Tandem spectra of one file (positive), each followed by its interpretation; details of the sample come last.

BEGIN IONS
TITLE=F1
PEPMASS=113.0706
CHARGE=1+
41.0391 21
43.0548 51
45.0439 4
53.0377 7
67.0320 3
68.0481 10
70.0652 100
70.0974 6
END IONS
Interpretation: C5H9N2O+; most likely C5H8N2O as [M+H]+. No structure assigned. Observed at 37.0 min.
Assigned peaks: 41.0391 C3H5+ (loss of C2H4N2O); 43.0548 C3H7+ (loss of C2H2N2O); 53.0377 C4H5+ (loss of CH4N2O); 70.0652 C4H8N+ (loss of HNCO)

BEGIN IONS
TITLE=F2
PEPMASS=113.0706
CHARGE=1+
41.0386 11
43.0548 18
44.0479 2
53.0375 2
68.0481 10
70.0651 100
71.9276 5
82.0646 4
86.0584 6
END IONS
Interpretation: Composition C5H9N2O+; not identified further. Possibly formed in the source. Observed at 36.5 min.
Assigned peaks: 41.0386 C3H5+ (loss of C2H4N2O); 43.0548 C3H7+ (loss of C2H2N2O); 70.0651 C4H8N+ (loss of HNCO)

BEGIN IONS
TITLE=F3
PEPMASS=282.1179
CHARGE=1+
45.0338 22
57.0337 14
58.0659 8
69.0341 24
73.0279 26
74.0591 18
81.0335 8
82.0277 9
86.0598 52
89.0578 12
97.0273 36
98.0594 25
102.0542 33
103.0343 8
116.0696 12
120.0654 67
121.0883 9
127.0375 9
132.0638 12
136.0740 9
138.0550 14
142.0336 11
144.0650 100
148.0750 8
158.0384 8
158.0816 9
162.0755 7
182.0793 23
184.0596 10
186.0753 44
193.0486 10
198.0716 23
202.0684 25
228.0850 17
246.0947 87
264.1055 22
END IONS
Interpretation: C10H20NO8+; most likely C10H19NO8 as [M+H]+. No structure assigned. Observed at 36.2 min.
Assigned peaks: 45.0338 C2H5O+; 57.0337 C3H5O+; 58.0659 C3H8N+; 69.0341 C4H5O+; 73.0279 C3H5O2+; 74.0591 C3H8NO+; 81.0335 C5H5O+; 82.0277 C4H4NO+; 86.0598 C4H8NO+ (loss of C6H12O7); 97.0273 C5H5O2+ (loss of C5H15NO6); 98.0594 C5H8NO+ (loss of C5H12O7); 102.0542 C4H8NO2+ (loss of C6H12O6); 116.0696 C5H10NO2+ (loss of C5H10O6); 120.0654 C4H10NO3+ (loss of C6H10O5); 138.0550 C7H8NO2+ (loss of C3H12O6); 142.0336 C2H8NO6+ (loss of C8H12O2); 144.0650 C6H10NO3+ (loss of C4H10O5); 148.0750 C9H10NO+ (loss of CH10O7); 158.0816 C7H12NO3+ (loss of C3H8O5); 162.0755 C6H12NO4+ (loss of C4H8O4); 184.0596 C8H10NO4+ (loss of C2H10O4); 186.0753 C8H12NO4+ (loss of C2H8O4); 193.0486 C10H9O4+ (loss of H11NO4); 228.0850 C10H14NO5+ (loss of 3 H2O); 264.1055 C10H18NO7+ (loss of H2O)
Possible structures for C10H19NO8 [M+H]+ (probability): CC(O)C(NCC1(O)OCC(O)C(O)C1O)C(=O)O (0.09); CC(O)C(NCC(=O)C(O)C(O)C(O)CO)C(=O)O (0.06); CC(O)C(NC(C=O)C(O)C(O)C(O)CO)C(=O)O (in silico) (0.06); N-(1-Deoxy-1-fructosyl)threonine, CC(O)C(NCC1(O)OC(CO)C(O)C1O)C(=O)O (0.04); none of these (0.75)

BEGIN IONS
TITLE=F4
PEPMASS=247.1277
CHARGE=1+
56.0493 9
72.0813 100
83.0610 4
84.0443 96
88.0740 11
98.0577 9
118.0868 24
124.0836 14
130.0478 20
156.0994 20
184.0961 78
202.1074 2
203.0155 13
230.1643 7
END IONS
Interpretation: C10H19N2O5+; most likely C10H18N2O5 as [M+H]+. No structure assigned. Observed at 36.8 min.
Assigned peaks: 56.0493 C3H6N+ (loss of C7H13NO5); 72.0813 C4H10N+ (loss of C6H9NO5); 84.0443 C4H6NO+ (loss of C6H13NO4); 118.0868 C5H12NO2+ (loss of C5H7NO3); 184.0961 C9H14NO3+ (loss of CH5NO2)
Possible structures for C10H18N2O5 [M+H]+ (probability): gamma-glutamylvaline, CC(C)C(NC(=O)CCC(N)C(=O)O)C(=O)O (0.61); 2-amino-5-[[(1S)-1-carboxybutyl]amino]-5-oxopentanoic acid, CCCC(NC(=O)CCC(N)C(=O)O)C(=O)O (0.04); none of these (0.35)

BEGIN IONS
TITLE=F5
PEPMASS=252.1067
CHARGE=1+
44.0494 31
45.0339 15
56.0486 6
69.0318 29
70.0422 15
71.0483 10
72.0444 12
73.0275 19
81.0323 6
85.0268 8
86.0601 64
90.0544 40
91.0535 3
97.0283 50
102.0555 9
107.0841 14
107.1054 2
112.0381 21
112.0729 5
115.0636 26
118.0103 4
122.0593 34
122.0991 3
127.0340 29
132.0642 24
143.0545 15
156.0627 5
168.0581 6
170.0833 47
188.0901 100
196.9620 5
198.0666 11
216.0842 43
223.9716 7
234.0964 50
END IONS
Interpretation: C9H18NO7+; most likely C9H17NO7 as [M+H]+. No structure assigned. Observed at 36.3 min.
Assigned peaks: 44.0494 C2H6N+; 45.0339 C2H5O+; 56.0486 C3H6N+ (loss of C6H12O7); 71.0483 C4H7O+ (loss of C5H11NO6); 72.0444 C3H6NO+ (loss of C6H12O6); 73.0275 C3H5O2+ (loss of C6H13NO5); 81.0323 C5H5O+ (loss of C4H13NO6); 86.0601 C4H8NO+ (loss of C5H10O6); 90.0544 C3H8NO2+ (loss of C6H10O5); 97.0283 C5H5O2+ (loss of C4H13NO5); 102.0555 C4H8NO2+ (loss of C5H10O5); 112.0381 C5H6NO2+ (loss of C4H12O5); 122.0593 C7H8NO+ (loss of C2H10O6); 132.0642 C5H10NO3+ (loss of C4H8O4); 188.0901 C8H14NO4+ (loss of CH2O2 + H2O); 234.0964 C9H16NO6+ (loss of H2O)
Possible structures for C9H17NO7 [M+H]+ (probability): CC(NC(C=O)C(O)C(O)C(O)CO)C(=O)O (0.48); N-(1-deoxy-fructopyranos-1-yl)-alanine betaine, CC(NCC1(O)OCC(O)C(O)C1O)C(=O)O (0.11); N-(1-Deoxy-1-fructosyl)alanine, CC(NCC1(O)OC(CO)C(O)C1O)C(=O)O (0.03); CC(NC1C(O)OC(CO)C(O)C1O)C(=O)O (in silico) (0.03); CC(N)C(=O)OC1C(O)OC(CO)C(O)C1O (0.03); none of these (0.32)

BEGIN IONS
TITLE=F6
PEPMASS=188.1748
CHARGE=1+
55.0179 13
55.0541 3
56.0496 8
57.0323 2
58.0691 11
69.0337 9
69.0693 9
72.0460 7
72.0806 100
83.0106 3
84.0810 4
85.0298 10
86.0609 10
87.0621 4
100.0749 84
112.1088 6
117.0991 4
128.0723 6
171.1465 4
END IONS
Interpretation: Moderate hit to N1-Acetylspermidine, CC(=O)NCCCNCCCCN; C9H21N3O as [M+H]+. The formula is firmer than the structure. Observed at 36.9 min.
Assigned peaks: 72.0806 C4H10N+ (loss of C5H12N2O); 84.0810 C5H10N+ (loss of C4H12N2O); 100.0749 C5H10NO+ (loss of C4H12N2)

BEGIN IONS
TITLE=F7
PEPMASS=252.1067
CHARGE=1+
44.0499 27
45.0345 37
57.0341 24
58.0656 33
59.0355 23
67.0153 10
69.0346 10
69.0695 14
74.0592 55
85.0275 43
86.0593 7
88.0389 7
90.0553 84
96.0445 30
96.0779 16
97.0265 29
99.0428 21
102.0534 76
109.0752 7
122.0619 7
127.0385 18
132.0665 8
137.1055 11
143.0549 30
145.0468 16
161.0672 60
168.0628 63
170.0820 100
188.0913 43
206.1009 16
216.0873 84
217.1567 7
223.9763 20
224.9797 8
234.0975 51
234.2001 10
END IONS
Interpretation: C9H18NO7+; most likely C9H17NO7 as [M+H]+. No structure assigned. Observed at 36.8 min.
Assigned peaks: 44.0499 C2H6N+; 45.0345 C2H5O+; 57.0341 C3H5O+ (loss of C6H13NO6); 58.0656 C3H8N+ (loss of C6H10O7); 69.0346 C4H5O+ (loss of C5H13NO6); 69.0695 C5H9+ (loss of C4H9NO7); 74.0592 C3H8NO+ (loss of C6H10O6); 85.0275 C4H5O2+ (loss of C5H13NO5); 86.0593 C4H8NO+ (loss of C5H10O6); 88.0389 C3H6NO2+ (loss of C6H12O5); 90.0553 C3H8NO2+ (loss of C6H10O5); 96.0445 C5H6NO+ (loss of C4H12O6); 99.0428 C5H7O2+ (loss of C4H11NO5); 127.0385 C6H7O3+ (loss of C3H11NO4); 132.0665 C5H10NO3+ (loss of C4H8O4); 170.0820 C8H12NO3+ (loss of CH6O4); 188.0913 C8H14NO4+ (loss of CH2O2 + H2O); 206.1009 C8H16NO5+ (loss of CH2O2); 216.0873 C9H14NO5+ (loss of 2 H2O); 234.0975 C9H16NO6+ (loss of H2O)
Possible structures for C9H17NO7 [M+H]+ (probability): N-(1-Deoxy-1-fructosyl)alanine, CC(NCC1(O)OC(CO)C(O)C1O)C(=O)O (0.16); N-(1-deoxy-fructopyranos-1-yl)-alanine betaine, CC(NCC1(O)OCC(O)C(O)C1O)C(=O)O (0.11); CC(NCC(=O)C(O)C(O)C(O)CO)C(=O)O (0.06); CC(NC(C=O)C(O)C(O)C(O)CO)C(=O)O (0.04); CC(NC1(CO)OCC(O)C(O)C1O)C(=O)O (0.04); none of these (0.59)

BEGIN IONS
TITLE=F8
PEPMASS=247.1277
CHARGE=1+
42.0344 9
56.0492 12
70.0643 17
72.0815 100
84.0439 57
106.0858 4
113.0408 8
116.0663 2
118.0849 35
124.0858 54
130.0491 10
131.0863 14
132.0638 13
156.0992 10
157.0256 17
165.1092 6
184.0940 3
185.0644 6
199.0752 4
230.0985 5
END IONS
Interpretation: C10H19N2O5+; most likely C10H18N2O5 as [M+H]+. No structure assigned. Class: Carboxylic acids and derivatives. Observed at 36.1 min.
Assigned peaks: 42.0344 C2H4N+; 56.0492 C3H6N+ (loss of C7H13NO5); 70.0643 C4H8N+ (loss of C6H11NO5); 72.0815 C4H10N+ (loss of C6H9NO5); 84.0439 C4H6NO+ (loss of C6H13NO4); 118.0849 C5H12NO2+ (loss of C5H7NO3); 130.0491 C5H8NO3+ (loss of C5H11NO2)
Possible structures for C10H18N2O5 [M+H]+ (probability): gamma-glutamylvaline, CC(C)C(NC(=O)CCC(N)C(=O)O)C(=O)O (0.46); 2-amino-5-[[(1S)-1-carboxybutyl]amino]-5-oxopentanoic acid, CCCC(NC(=O)CCC(N)C(=O)O)C(=O)O (0.08); H-glu-val-oh, CC(C)C(NC(=O)C(N)CCC(=O)O)C(=O)O (0.04); none of these (0.42)

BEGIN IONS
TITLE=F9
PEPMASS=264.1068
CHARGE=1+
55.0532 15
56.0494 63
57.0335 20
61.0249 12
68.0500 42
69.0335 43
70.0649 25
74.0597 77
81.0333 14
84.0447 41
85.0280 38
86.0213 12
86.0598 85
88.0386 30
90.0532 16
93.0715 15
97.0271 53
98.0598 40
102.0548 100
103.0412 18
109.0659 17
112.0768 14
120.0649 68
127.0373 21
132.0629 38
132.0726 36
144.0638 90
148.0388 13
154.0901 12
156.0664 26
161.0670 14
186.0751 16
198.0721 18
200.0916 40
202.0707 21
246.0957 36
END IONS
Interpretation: Composition C10H18NO7+; not identified further. May be an in-source fragment of F3. Observed at 36.2 min.
Assigned peaks: 55.0532 C4H7+; 56.0494 C3H6N+; 57.0335 C3H5O+; 68.0500 C4H6N+ (loss of C6H12O7); 69.0335 C4H5O+ (loss of C6H13NO6); 70.0649 C4H8N+ (loss of C6H10O7); 74.0597 C3H8NO+ (loss of C7H10O6); 81.0333 C5H5O+ (loss of C5H13NO6); 84.0447 C4H6NO+ (loss of C6H12O6); 85.0280 C4H5O2+ (loss of C6H13NO5); 86.0598 C4H8NO+ (loss of C6H10O6); 88.0386 C3H6NO2+ (loss of C7H12O5); 97.0271 C5H5O2+ (loss of C5H13NO5); 98.0598 C5H8NO+ (loss of C5H10O6); 102.0548 C4H8NO2+ (loss of C6H10O5); 103.0412 C7H5N+•; 120.0649 C4H10NO3+ (loss of C6H8O4); 148.0388 C8H6NO2+ (loss of C2H12O5); 156.0664 C7H10NO3+ (loss of C3H8O4); 186.0751 C8H12NO4+ (loss of C2H6O3); 200.0916 C9H14NO4+ (loss of CH2O2 + H2O); 202.0707 C8H12NO5+ (loss of C2H6O2); 246.0957 C10H16NO6+ (loss of H2O)

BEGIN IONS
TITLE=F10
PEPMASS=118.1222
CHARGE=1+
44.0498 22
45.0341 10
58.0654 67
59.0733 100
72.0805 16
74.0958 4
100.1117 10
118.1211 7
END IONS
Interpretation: Composition C6H16NO+; not identified further. Observed at 37.4 min.
Assigned peaks: 44.0498 C2H6N+ (loss of C4H10O); 45.0341 C2H5O+ (loss of C4H11N); 58.0654 C3H8N+ (loss of C3H8O); 72.0805 C4H10N+ (loss of C2H6O); 100.1117 C6H14N+ (loss of H2O); 118.1211 C6H16NO+ precursor

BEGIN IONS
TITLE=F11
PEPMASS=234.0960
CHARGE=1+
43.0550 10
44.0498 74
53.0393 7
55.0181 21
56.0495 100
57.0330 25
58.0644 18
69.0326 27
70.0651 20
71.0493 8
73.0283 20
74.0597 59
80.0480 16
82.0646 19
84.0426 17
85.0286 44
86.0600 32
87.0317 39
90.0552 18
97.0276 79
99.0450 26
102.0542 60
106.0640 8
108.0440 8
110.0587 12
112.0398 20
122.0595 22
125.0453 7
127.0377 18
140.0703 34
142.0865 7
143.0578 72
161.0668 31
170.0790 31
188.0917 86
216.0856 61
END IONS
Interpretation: Composition C9H16NO6+; not identified further. Class: Carboxylic acids and derivatives. Observed at 36.6 min.
Assigned peaks: 43.0550 C3H7+ (loss of C6H9NO6); 44.0498 C2H6N+ (loss of C7H10O6); 53.0393 C4H5+ (loss of C5H11NO6); 55.0181 C3H3O+ (loss of C6H13NO5); 56.0495 C3H6N+ (loss of C6H10O6); 57.0330 C3H5O+ (loss of C6H11NO5); 58.0644 C3H8N+ (loss of C6H8O6); 69.0326 C4H5O+ (loss of C5H11NO5); 70.0651 C4H8N+ (loss of C5H8O6); 71.0493 C4H7O+ (loss of C5H9NO5); 73.0283 C3H5O2+ (loss of C6H11NO4); 74.0597 C3H8NO+ (loss of C6H8O5); 82.0646 C5H8N+ (loss of C4H8O6); 85.0286 C4H5O2+ (loss of C5H11NO4); 86.0600 C4H8NO+ (loss of C5H8O5); 90.0552 C3H8NO2+ (loss of C6H8O4); 97.0276 C5H5O2+ (loss of C4H11NO4); 99.0450 C5H7O2+ (loss of C4H9NO4); 102.0542 C4H8NO2+ (loss of C5H8O4); 106.0640 C7H8N+ (loss of C2H8O6); 108.0440 C6H6NO+ (loss of C3H10O5); 110.0587 C6H8NO+ (loss of C3H8O5); 112.0398 C5H6NO2+ (loss of C4H10O4); 122.0595 C7H8NO+ (loss of C2H8O5); 125.0453 C3H9O5+ (loss of C6H7NO); 127.0377 C6H7O3+ (loss of C3H9NO3); 140.0703 C7H10NO2+ (loss of C2H6O4); 142.0865 C7H12NO2+ (loss of C2H4O4); 188.0917 C8H14NO4+ (loss of CH2O2); 216.0856 C9H14NO5+ (loss of H2O)

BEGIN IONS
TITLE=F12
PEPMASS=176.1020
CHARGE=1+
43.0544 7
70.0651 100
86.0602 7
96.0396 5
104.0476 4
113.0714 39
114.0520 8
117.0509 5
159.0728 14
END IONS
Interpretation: Citrulline, C6H13N3O3, [M+H]+, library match (level 2). SMILES N=C(O)NCCCC(N)C(=O)O Regioisomers cannot be ruled out by MS2. Observed at 36.5 min.
Assigned peaks: 43.0544 C3H7+ (loss of C3H7N3O3); 70.0651 C4H8N+ (loss of C2H6N2O3); 86.0602 C4H8NO+ (loss of C2H6N2O2); 113.0714 C5H9N2O+ (loss of CH5NO2)

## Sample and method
Species: Homo sapiens
MS platform: 6545 Q-TOF LC/MS
Study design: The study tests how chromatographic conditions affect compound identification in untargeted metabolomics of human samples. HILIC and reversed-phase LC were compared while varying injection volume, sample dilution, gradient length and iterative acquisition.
This injection: dose: 12 uL injection
Project: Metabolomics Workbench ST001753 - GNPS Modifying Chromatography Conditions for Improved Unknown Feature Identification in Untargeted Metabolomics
Keywords: GNPS
